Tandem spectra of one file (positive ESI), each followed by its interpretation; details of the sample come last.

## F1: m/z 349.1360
70.0655 29 C4H8N+
84.0811 5 C5H10N+
95.0604 5 C5H7N2+
112.0871 8 C5H10N3+
116.0707 16 C5H10NO2+
130.0978 7 C5H12N3O+
158.0928 8 C6H12N3O2+ loss of C6H9NO6
175.1192 100 C6H15N4O2+ loss of C6H6O6
175.1444 5 C8H19N2O2+ loss of C4H2N2O6
236.0553 5 C11H10NO5+ loss of CH11N3O3
349.1357 32 precursor
Assignment: Ion C12H21N4O8+, likely [M+H]+ of C12H20N4O8; structure open. RT = 1.7 min.
Ranked candidates for C12H20N4O8 [M+H]+: N=C(N)NCCCC(NC(=O)C(O)(CC(=O)O)CC(=O)O)C(=O)O, p=0.18; NC(N)=NCCCC(N)C(=O)OC(=O)CC(O)(CC(=O)O)C(=O)O, p=0.04; N2-(2-Carboxymethyl-2-hydroxysuccinoyl)arginine, COC(=O)C(O)(CC(=O)O)C(=O)NC(CCCNC(=N)N)C(=O)O, p=0.03; something else, p=0.75

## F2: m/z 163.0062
73.0110 9 C3H5S+ loss of C2H2O4
86.9901 18 C3H3OS+ loss of C2H4O3
89.0057 100 C3H5OS+ loss of C2H2O3
102.9849 21 C3H3O2S+ loss of C2H4O2
105.0006 8 C3H5O2S+ loss of C2H2O2
117.0006 9 C4H5O2S+ loss of CH2O2
Assignment: The ion is C5H7O4S+. RT = 1.7 min

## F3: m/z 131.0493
71.9297 12
95.0493 5
103.0544 100 C8H7+ loss of CO
107.9505 11
125.9612 22
Assignment: The ion is C9H7O+. RT = 3.4 min

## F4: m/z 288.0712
70.0657 4 C4H8N+
72.0811 15 C4H10N+
81.0338 54 C5H5O+
84.0446 87 C4H6NO+
85.0285 13 C4H5O2+
91.0543 7 C7H7+ loss of C4H7NO8
94.0288 8 C5H4NO+ loss of C6H10O7
95.0128 10 C5H3O2+ loss of C6H11NO6
96.0444 15 C5H6NO+ loss of C6H8O7
97.0286 88 C5H5O2+ loss of C6H9NO6
102.0552 5 C4H8NO2+ loss of C7H6O6
106.0654 15 C7H8N+ loss of C4H6O8
107.0493 7 C7H7O+ loss of C4H7NO7
112.0396 5 C5H6NO2+ loss of C6H8O6
114.0554 6 C5H8NO2+ loss of C6H6O6
119.0494 4 C8H7O+ loss of C3H7NO7
124.0394 6 C6H6NO2+ loss of C5H8O6
125.0238 6 C6H5O3+ loss of C5H9NO5
130.0500 13 C5H8NO3+ loss of C6H6O5
134.0602 100 C8H8NO+ loss of C3H6O7
136.0760 10 C8H10NO+ loss of C3H4O7
162.0553 58 C9H8NO2+ loss of C2H6O6
171.1500 6
178.0499 9 C9H8NO3+ loss of C2H6O5
180.0658 37 C9H10NO3+ loss of C2H4O5
204.0183 7
206.0452 19 C10H8NO4+ loss of CH6O4
208.0608 57 C10H10NO4+ loss of CH4O4
224.0559 24 C10H10NO5+ loss of CH2O2 + H2O
226.0714 39 C10H12NO5+ loss of CH2O3
252.0505 4 C11H10NO6+ loss of 2 H2O
270.0608 10 C11H12NO7+ loss of H2O
288.0719 7 precursor
Assignment: The ion is best explained as C11H14NO8+. RT = 2.9 min

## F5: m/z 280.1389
72.0812 34 C4H10N+
73.0288 7 C3H5O2+
81.0337 7 C5H5O+ loss of C6H17NO6
84.0447 8 C4H6NO+ loss of C7H16O6
84.0810 18 C5H10N+ loss of C6H12O7
85.0287 12 C4H5O2+ loss of C7H17NO5
87.0317 13
88.0395 12 C3H6NO2+ loss of C8H16O5
97.0286 36 C5H5O2+ loss of C6H17NO5
100.0395 8 C4H6NO2+ loss of C7H16O5
102.0915 7 C5H12NO+ loss of C6H10O6
112.0394 17 C5H6NO2+ loss of C6H16O5
114.0916 7 C6H12NO+ loss of C5H10O6
118.0864 22 C5H12NO2+ loss of C6H10O5
119.0163 23
122.0603 7 C7H8NO+ loss of C4H14O6
127.0391 15 C6H7O3+ loss of C5H15NO4
130.0865 15 C6H12NO2+ loss of C5H10O5
134.0449 14 C4H8NO4+ loss of C7H14O3
136.0498 11
143.0580 17
161.0684 8
166.0501 7 C8H8NO3+ loss of C3H14O4
180.0659 10 C9H10NO3+ loss of C2H12O4
196.0491 9
196.0972 7 C10H14NO3+ loss of CH8O4
198.1129 19 C10H16NO3+ loss of CH6O4
212.0559 10
214.0602 22
216.1235 70 C10H18NO4+ loss of CH2O2 + H2O
226.0728 7
234.1342 11 C10H20NO5+ loss of CH2O2
244.0837 7
244.1183 52 C11H18NO5+ loss of 2 H2O
262.0822 39
262.1284 100 C11H20NO6+ loss of H2O
Assignment: Ion C11H22NO7+, likely [M+H]+ of C11H21NO7; structure open. RT = 1.6 min

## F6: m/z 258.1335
70.0656 6 C4H8N+ loss of C8H12O5
81.0338 8 C5H5O+ loss of C7H15NO4
83.0492 4 C5H7O+ loss of C7H13NO4
84.0446 6 C4H6NO+ loss of C8H14O4
84.0809 9 C5H10N+ loss of C7H10O5
85.0285 4 C4H5O2+ loss of C8H15NO3
86.0967 23 C5H12N+ loss of C7H8O5
96.0445 13 C5H6NO+ loss of C7H14O4
97.0285 50 C5H5O2+ loss of C7H15NO3
99.0440 5 C5H7O2+ loss of C7H13NO3
104.1069 4 C5H14NO+ loss of C7H6O4
110.0598 4 C6H8NO+ loss of C6H12O4
110.0713 5
112.0394 39 C5H6NO2+ loss of C7H14O3
122.0598 5 C7H8NO+ loss of C5H12O4
129.1021 7
138.0552 9 C7H8NO2+ loss of C5H12O3
143.0579 19
144.0654 5 C6H10NO3+ loss of C6H10O2
150.0553 9
155.0815 4
156.0653 5 C7H10NO3+ loss of C5H10O2
157.0866 5 C8H13O3+ loss of C4H7NO2
164.1072 16 C10H14NO+ loss of C2H6O4
168.1022 4 C9H14NO2+ loss of C3H6O3
182.1175 6 C10H16NO2+ loss of C2H4O3
194.1178 4 C11H16NO2+ loss of CH2O2 + H2O
210.1125 21 C11H16NO3+ loss of CH4O2
212.1284 62 C11H18NO3+ loss of CH2O2
258.1335 100 precursor
Assignment: The ion is C12H20NO5+. RT = 2.1 min

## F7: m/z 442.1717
87.0442 15 C4H7O2+
115.0391 100 C5H7O3+
120.0809 22 C8H10N+
166.0866 9 C9H12NO2+
Assignment: Ion C20H28NO10+, likely [M+H]+ of C20H27NO10; structure open. RT = 3.5 min.
Ranked candidates: O=C(CCCC(=O)OC1OC(CO)C(O)C(O)C1O)NC(Cc1ccccc1)C(=O)O as [M+H]+ (in silico), p=0.09; C=C(C(=O)OCC1OC(OC(=O)C=Cc2ccccc2)C(O)C(O)C1O)C(O)CO as [M+NH4]+, p=0.05; COC(=O)CCC(=O)NC(Cc1ccccc1)C(=O)OC1OC(CO)C(O)C(O)C1O as [M+H]+ (in silico), p=0.03; something else, p=0.83

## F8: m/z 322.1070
70.0655 33 C4H8N+
71.0131 10 C3H3O2+
75.0266 5 C3H7S+
76.0219 50 C2H6NS+
83.0494 11 C5H7O+
84.0446 36 C4H6NO+
85.0285 8 C4H5O2+
90.0373 35 C3H8NS+
90.0551 21 C3H8NO2+
111.0440 6 C6H7O2+
112.0393 5 C5H6NO2+
112.0869 7 C5H10N3+
115.0392 4 C5H7O3+
116.0166 18 C4H6NOS+
120.0809 9 C8H10N+
130.0501 40 C5H8NO3+ loss of C6H12N2O3S
142.0322 6 C6H8NOS+ loss of C5H12N2O5
144.0115 21 C5H6NO2S+ loss of C6H14N2O4
157.0499 6 C7H9O4+ loss of C4H11N3O2S
171.0654 15 C8H11O4+ loss of C3H9N3O2S
175.1191 14
176.0378 100 C6H10NO3S+ loss of C5H10N2O3
193.0644 38 C6H13N2O3S+ loss of C5H7NO3
233.0598 12 C8H13N2O4S+ loss of C3H7NO2
247.0747 5 C9H15N2O4S+ loss of C2H5NO2
305.1605 7
322.1101 5 precursor
Assignment: Ion C11H20N3O6S+, likely [M+H]+ of C11H19N3O6S; structure open. RT = 2.9 min.
Ranked candidates for C11H19N3O6S [M+H]+: COC(=O)CNC(=O)C(CS)NC(=O)CCC(N)C(=O)O, p=0.44; something else, p=0.56

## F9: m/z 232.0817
70.0292 11 C3H4NO+ loss of C6H10O5
70.0654 11 C4H8N+ loss of C5H6O6
72.0811 12 C4H10N+ loss of C5H4O6
73.0288 9 C3H5O2+ loss of C6H9NO4
80.0498 13 C5H6N+ loss of C4H8O6
81.0337 11 C5H5O+ loss of C4H9NO5
82.0290 39 C4H4NO+ loss of C5H10O5
84.0446 49 C4H6NO+ loss of C5H8O5
84.0810 9 C5H10N+ loss of C4H4O6
85.0287 26 C4H5O2+ loss of C5H9NO4
88.0395 53 C3H6NO2+ loss of C6H8O4
96.0443 10 C5H6NO+ loss of C4H8O5
97.0286 29 C5H5O2+ loss of C4H9NO4
99.0442 16 C5H7O2+ loss of C4H7NO4
100.0394 56 C4H6NO2+ loss of C5H8O4
102.0551 16 C4H8NO2+ loss of C5H6O4
108.0446 11 C6H6NO+ loss of C3H8O5
110.0604 17 C6H8NO+ loss of C3H6O5
112.0395 14 C5H6NO2+ loss of C4H8O4
122.0603 13 C7H8NO+ loss of C2H6O5
126.0553 15 C6H8NO2+ loss of C3H6O4
127.0394 21 C6H7O3+ loss of C3H7NO3
130.0501 12 C5H8NO3+ loss of C4H6O3
150.0549 18 C8H8NO2+ loss of CH6O4
154.0501 13 C7H8NO3+ loss of C2H6O3
166.0504 15 C8H8NO3+ loss of CH6O3
168.0659 14 C8H10NO3+ loss of CH2O2 + H2O
168.1022 16
172.0607 76 C7H10NO4+ loss of C2H4O2
178.0502 10 C9H8NO3+ loss of 3 H2O
186.1127 32
196.0609 21 C9H10NO4+ loss of 2 H2O
214.0715 67 C9H12NO5+ loss of H2O
214.1068 22
214.1435 12
232.0819 100 precursor
Assignment: The ion is C9H14NO6+. RT = 1.6 min

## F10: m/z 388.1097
71.0132 55 C3H3O2+
73.0288 19 C3H5O2+
74.0063 10
76.0396 8
81.0338 4 C5H5O+
84.0447 38
85.0287 48 C4H5O2+
97.0286 100 C5H5O2+
101.0236 11 C4H5O3+
103.0391 7 C4H7O3+
113.0237 7 C5H5O3+
127.0393 19 C6H7O3+
130.0501 33
131.0342 7 C5H7O4+
139.0396 8 C7H7O3+
140.0168 4
141.0183 13 C6H5O4+
149.0448 12 C5H9O5+
159.0295 8 C6H7O5+
177.0407 16
183.0292 8 C8H7O5+
201.0397 4 C8H9O6+ loss of C4H13NO7
208.0612 9 C10H10NO4+ loss of C2H12O9
219.0505 6 C8H11O7+ loss of C4H11NO6
231.0439 10
243.0445 6
289.0548 4 C11H13O9+ loss of CH9NO4
335.0617 7 C12H15O11+ loss of 2 H2O + NH3
355.0759 6
Assignment: The ion is C12H22NO13+. RT = 4.3 min

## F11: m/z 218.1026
72.0812 18
73.0845 5
82.0654 13 C5H8N+ loss of C4H8O5
84.0810 6 C5H10N+ loss of C4H6O5
126.0916 35 C7H12NO+ loss of C2H4O4
128.0708 15 C6H10NO2+ loss of C3H6O3
154.0865 45 C8H12NO2+ loss of CH2O2 + H2O
172.0971 100 C8H14NO3+ loss of CH2O2
200.0918 12 C9H14NO4+ loss of H2O
200.1284 13
218.1027 82 precursor
Assignment: Level 3: related to the [M+H]+ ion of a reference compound, CC(NC(C(=O)O)C(C)O)C(=O)O, with +C2H2 (+26.0157 Da). That gives C9H15NO5 ([M+H]+). Suggests C2H2 more (two carbons and a double bond). Treat the relationship as a lead only. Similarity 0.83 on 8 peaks. RT = 2.3 min

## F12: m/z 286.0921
70.0655 4 C4H8N+
106.0289 16 C6H4NO+ loss of C6H12O6
124.0395 100 C6H6NO2+ loss of C6H10O5
250.0710 6 C12H12NO5+ loss of 2 H2O
286.0921 36 precursor
Assignment: The ion is C12H16NO7+. RT = 3.7 min.
Ranked candidates: Buchananine, O=C(OCC1OC(O)C(O)C(O)C1O)c1cccnc1 as [M+H]+, p=0.25; O=CC(O)C(O)C(O)C(O)COC(=O)c1ccncc1 as [M+H]+, p=0.06; O=CC(O)C(O)C(O)C(O)COC(=O)c1cccnc1 as [M+H]+, p=0.05; N-Glucosylnicotinate, O=C(O)c1ccc[n+](C2OC(CO)C(O)C(O)C2O)c1 as [M]+, p=0.03; something else, p=0.61

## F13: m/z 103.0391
75.0444 6 C3H7O2+ loss of CO
84.9600 2
85.0287 31 C4H5O2+ loss of H2O
86.0320 1
86.0966 2
95.0493 6
103.0392 100 precursor
Assignment: Ion C4H7O3+, likely [M+H]+ of C4H6O3; structure open. RT = 4.3 min.
Ranked candidates for C4H6O3 [M+H]+: Acetoacetic acid, CC(=O)CC(=O)O, p=0.20; 3-hydroxyoxolan-2-one, O=C1OCCC1O, p=0.07; O=C1CC(O)CO1, p=0.05; 2-Oxobutyric acid, CCC(=O)C(=O)O, p=0.04; something else, p=0.64

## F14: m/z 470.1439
76.0219 22 C2H6NS+
81.0338 18 C5H5O+
84.0446 23 C4H6NO+
86.0602 10 C4H8NO+
97.0286 65 C5H5O2+
109.0286 8 C6H5O2+
114.0550 9 C5H8NO2+
116.0166 27 C4H6NOS+
128.0709 7 C6H10NO2+
130.0500 48 C5H8NO3+
134.0605 12 C8H8NO+
142.0324 53 C6H8NOS+
142.0492 11 C6H8NO3+
144.0115 13 C5H6NO2S+
162.0224 26 C5H8NO3S+
162.0553 10 C9H8NO2+
164.0709 13 C9H10NO2+
170.0273 15 C7H8NO2S+
179.0487 15
186.0222 7 C7H8NO3S+
192.0657 13 C10H10NO3+
208.0608 100 C10H10NO4+
220.0604 7 C11H10NO4+
226.0715 15 C10H12NO5+
238.0714 66 C11H12NO5+
243.0431 15
245.0594 23 C9H13N2O4S+
247.0752 9 C9H15N2O4S+
256.0814 33 C11H14NO6+
269.0598 10
274.0923 39 C11H16NO7+ loss of C5H12N2O4S
291.0633 19
386.1027 63 C15H20N3O7S+ loss of CH8O4
416.1130 11 C16H22N3O8S+ loss of 3 H2O
434.1254 17 C16H24N3O9S+ loss of 2 H2O
452.1327 9 C16H26N3O10S+ loss of H2O
Assignment: Ion C16H28N3O11S+, likely [M+H]+ of C16H27N3O11S; structure open. RT = 2.5 min.
Ranked candidates for C16H27N3O11S [M+H]+: O=C(O)CNC(=O)C(CS)NC(=O)CCC(NCC(=O)C(O)C(O)C(O)CO)C(=O)O (in silico), p=0.07; O=CC(NC(CCC(=O)NC(CS)C(=O)NCC(=O)O)C(=O)O)C(O)C(O)C(O)CO (in silico), p=0.06; something else, p=0.87

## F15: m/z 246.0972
70.0656 8 C4H8N+ loss of C6H8O6
80.0498 12 C5H6N+ loss of C5H10O6
81.0337 12 C5H5O+ loss of C5H11NO5
84.0446 63 C4H6NO+ loss of C6H10O5
84.0809 8 C5H10N+ loss of C5H6O6
85.0286 26 C4H5O2+ loss of C6H11NO4
86.0602 7 C4H8NO+ loss of C6H8O5
86.0966 17 C5H12N+ loss of C5H4O6
87.0443 6 C4H7O2+ loss of C6H9NO4
94.0654 14 C6H8N+ loss of C4H8O6
96.0445 48 C5H6NO+ loss of C5H10O5
97.0286 28 C5H5O2+ loss of C5H11NO4
98.0602 38 C5H8NO+ loss of C5H8O5
99.0442 6 C5H7O2+ loss of C5H9NO4
102.0551 23 C4H8NO2+ loss of C6H8O4
110.0603 6 C6H8NO+ loss of C4H8O5
114.0552 32 C5H8NO2+ loss of C5H8O4
116.0705 6 C5H10NO2+ loss of C5H6O4
122.0601 13 C7H8NO+ loss of C3H8O5
126.0551 23 C6H8NO2+ loss of C4H8O4
127.0390 8 C6H7O3+ loss of C4H9NO3
134.0601 10 C8H8NO+ loss of C2H8O5
138.0552 6 C7H8NO2+ loss of C3H8O4
144.0658 15 C6H10NO3+ loss of C4H6O3
162.0762 6 C6H12NO4+ loss of C4H4O2
164.0710 13 C9H10NO2+ loss of CH6O4
168.0662 7 C8H10NO3+ loss of C2H6O3
180.0660 18 C9H10NO3+ loss of CH6O3
182.0818 18 C9H12NO3+ loss of CH2O2 + H2O
192.0655 9 C10H10NO3+ loss of 3 H2O
200.0917 7 C9H14NO4+ loss of CH2O2
200.1285 12
210.0764 12 C10H12NO4+ loss of 2 H2O
228.0873 41 C10H14NO5+ loss of H2O
228.1214 7
246.0975 100 precursor
Assignment: The ion is C10H16NO6+. RT = 1.4 min

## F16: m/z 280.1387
72.0811 32 C4H10N+
73.0288 6 C3H5O2+
81.0337 17 C5H5O+ loss of C6H17NO6
84.0446 18 C4H6NO+ loss of C7H16O6
84.0810 17 C5H10N+ loss of C6H12O7
85.0286 12 C4H5O2+ loss of C7H17NO5
87.0316 12
96.0445 8 C5H6NO+ loss of C6H16O6
97.0286 35 C5H5O2+ loss of C6H17NO5
98.0602 8 C5H8NO+ loss of C6H14O6
101.0598 7 C5H9O2+ loss of C6H13NO5
102.0916 7 C5H12NO+ loss of C6H10O6
114.0551 8 C5H8NO2+ loss of C6H14O5
118.0864 19 C5H12NO2+ loss of C6H10O5
119.0162 25
120.0810 9 C8H10N+ loss of C3H12O7
127.0392 9 C6H7O3+ loss of C5H15NO4
130.0500 10 C5H8NO3+ loss of C6H14O4
130.0864 13 C6H12NO2+ loss of C5H10O5
131.0580 11
134.0603 8 C8H8NO+ loss of C3H14O6
143.0578 6
150.0915 8 C9H12NO+ loss of C2H10O6
162.0552 8 C9H8NO2+ loss of C2H14O5
180.0658 32 C9H10NO3+ loss of C2H12O4
196.0967 10 C10H14NO3+ loss of CH8O4
198.0763 7 C9H12NO4+ loss of C2H10O3
198.1126 18 C10H16NO3+ loss of CH6O4
216.0891 13
216.1234 56 C10H18NO4+ loss of CH2O2 + H2O
226.0714 19
234.1339 11 C10H20NO5+ loss of CH2O2
244.0818 25
244.1184 51 C11H18NO5+ loss of 2 H2O
262.0926 43
262.1288 100 C11H20NO6+ loss of H2O
Assignment: Ion C11H22NO7+, likely [M+H]+ of C11H21NO7; structure open. RT = 1.2 min.
Ranked candidates for C11H21NO7 [M+H]+: CC(C)C(NCC(=O)C(O)C(O)C(O)CO)C(=O)O, p=0.09; N-(1-Deoxy-1-fructosyl)valine, CC(C)C(NCC1(O)OC(CO)C(O)C1O)C(=O)O, p=0.09; N-(1-deoxy-fructopyranos-1-yl)-valine betaine, CC(C)C(NCC1(O)OCC(O)C(O)C1O)C(=O)O, p=0.06; CC(C)C(NC(C=O)C(O)C(O)C(O)CO)C(=O)O, p=0.04; something else, p=0.72

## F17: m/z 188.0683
72.0448 16 C3H6NO+ loss of C6H5NaO
73.0289 9 C3H5O2+ loss of C6H6NNa
81.0338 27 C5H5O+ loss of C4H6NNaO
82.0652 18 C5H8N+ loss of C4H3NaO2
83.0494 7 C5H7O+ loss of C4H4NNaO
84.0447 84 C4H6NO+ loss of C5H5NaO
84.0811 20 C5H10N+ loss of C4HNaO2
85.0287 23 C4H5O2+ loss of C5H6NNa
86.0604 8 C4H8NO+ loss of C5H3NaO
87.0443 32 C4H7O2+ loss of C5H4NNa
90.0553 9 C3H8NO2+ loss of C6H3Na
98.0602 13 C5H8NO+ loss of C4H3NaO
99.0443 7 C5H7O2+ loss of C4H4NNa
100.0396 8 C4H6NO2+ loss of C5H5Na
100.0759 11 C5H10NO+ loss of C4HNaO
102.0551 14 C4H8NO2+ loss of C5H3Na
102.0916 8
110.0602 45 C6H8NO+ loss of C3H3NaO
116.0344 11
116.0709 11 C5H10NO2+ loss of C4HNa
124.0762 9 C7H10NO+ loss of C2HNaO
126.0552 11 C6H8NO2+ loss of C3H3Na
128.0345 11
128.0708 100 C6H10NO2+ loss of C3HNa
142.0683 7
142.0869 14
142.1230 8
144.0810 37
145.0323 7
146.0812 21
152.0711 14 C8H10NO2+ loss of CHNa
160.0762 17
170.0604 11
170.0817 69
170.1176 12
188.0699 75 precursor
Assignment: The ion is C9H11NNaO2+. This ion alone may not settle the call. RT = 3.8 min

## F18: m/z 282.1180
74.0604 22 C3H8NO+
81.0338 6 C5H5O+
84.0446 6 C4H6NO+ loss of C6H14O7
85.0286 11 C4H5O2+ loss of C6H15NO6
86.0602 16 C4H8NO+ loss of C6H12O7
88.0394 5 C3H6NO2+ loss of C7H14O6
97.0285 43 C5H5O2+ loss of C5H15NO6
98.0602 42 C5H8NO+ loss of C5H12O7
99.0442 5 C5H7O2+ loss of C5H13NO6
102.0551 37 C4H8NO2+ loss of C6H12O6
103.0393 6 C4H7O3+ loss of C6H13NO5
110.0600 12 C6H8NO+ loss of C4H12O7
112.0393 10 C5H6NO2+ loss of C5H14O6
112.0760 6 C6H10NO+ loss of C4H10O7
116.0709 11 C5H10NO2+ loss of C5H10O6
120.0657 34 C4H10NO3+ loss of C6H10O5
127.0394 11 C6H7O3+ loss of C4H13NO5
132.0658 12 C5H10NO3+ loss of C5H10O5
138.0550 15 C7H8NO2+ loss of C3H12O6
140.0708 14 C7H10NO2+ loss of C3H10O6
143.0578 13
144.0657 58 C6H10NO3+ loss of C4H10O5
152.0711 10 C8H10NO2+ loss of C2H10O6
156.0657 15 C7H10NO3+ loss of C3H10O5
170.0814 9 C8H12NO3+ loss of C2H8O5
182.0814 8 C9H12NO3+ loss of CH8O5
186.0763 51 C8H12NO4+ loss of C2H8O4
198.0761 20 C9H12NO4+ loss of CH8O4
200.0917 14 C9H14NO4+ loss of CH6O4
202.0714 10 C8H12NO5+ loss of C2H8O3
216.0875 13 C9H14NO5+ loss of CH6O3
218.1025 10 C9H16NO5+ loss of CH2O2 + H2O
228.0875 13 C10H14NO5+ loss of 3 H2O
246.0974 100 C10H16NO6+ loss of 2 H2O
264.1079 86 C10H18NO7+ loss of H2O
282.1146 7
Assignment: Ion C10H20NO8+, likely [M+H]+ of C10H19NO8; structure open. RT = 1.2 min.
Ranked candidates for C10H19NO8 [M+H]+: CC(O)C(NCC1(O)OCC(O)C(O)C1O)C(=O)O, p=0.09; CC(O)C(NCC(=O)C(O)C(O)C(O)CO)C(=O)O, p=0.06; CC(O)C(NC(C=O)C(O)C(O)C(O)CO)C(=O)O (in silico), p=0.06; N-(1-Deoxy-1-fructosyl)threonine, CC(O)C(NCC1(O)OC(CO)C(O)C1O)C(=O)O, p=0.04; something else, p=0.75

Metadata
Study organism: Solanum lycopersicum
Instrument: Q Exactive
Method: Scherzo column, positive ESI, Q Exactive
Extract: methanol-water (1:1)
Dataset: Tomato Endophyte Positive Mode
MassIVE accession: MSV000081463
